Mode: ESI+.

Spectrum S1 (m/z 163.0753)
91.054 2
105.034 49 C7H5O+
109.065 1
119.049 68 C8H7O+
163.075 100 C10H11O2+ (precursor)
Result: Ion formula C10H11O2+; adduct and structure open. Confidence 1.00. tR 305 s.

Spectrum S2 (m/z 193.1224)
105.034 39 C7H5O+
107.086 7 C8H11+
109.065 12 C7H9O+
119.086 6 C9H11+
123.044 8 C7H7O2+
133.101 6 C10H13+
135.117 11 C10H15+
149.060 38 C9H9O2+
175.148 11
193.122 100 C12H17O2+ (precursor)
Result: Ion formula C12H17O2+; adduct and structure open. Confidence 1.00. tR 310 s.

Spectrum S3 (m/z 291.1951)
67.055 23 C5H7+
93.070 17 C7H9+
107.086 25 C8H11+
109.101 19 C8H13+
151.112 15 C10H15O+
165.091 100 C10H13O2+
171.102 18 C9H15O3+
179.107 28 C11H15O2+
245.190 25 C17H25O+
291.195 61 C18H27O3+ (precursor)
Result: Ion formula C18H27O3+; adduct and structure open. Confidence 0.98. tR 312 s.

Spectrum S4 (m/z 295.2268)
67.055 13 C5H7+
81.070 17 C6H9+
95.086 16 C7H11+
105.034 100 C7H5O+
149.060 24 C9H9O2+
163.028 28
197.012 24
215.023 13
277.217 28 C18H29O2+
295.227 33 C18H31O3+ (precursor)
Result: Ion formula C18H31O3+; adduct and structure open. Confidence 1.00. tR 320 s.

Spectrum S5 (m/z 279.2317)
67.055 73 C5H7+
81.070 100 C6H9+
93.070 31 C7H9+
95.086 88 C7H11+
107.086 28 C8H11+
109.101 36 C8H13+
121.101 21 C9H13+
123.117 26 C9H15+
149.096 17 C10H13O+
279.232 42 C18H31O2+ (precursor)
Result: Ion formula C18H31O2+; adduct and structure open. Likely class: Fatty Acyls. Confidence 1.00. tR 320 s.

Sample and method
Organism or sample type: Homo sapiens
Acquired on: Q Exactive
Material: saliva swab
Time: day 2
Clinical group: Staphylococcus aureus device infection
Extract: methanol-water (4:1)
Treatment: bacteriophage therapy with antibiotics
Method: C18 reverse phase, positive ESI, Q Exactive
Dataset: Bacteriophage
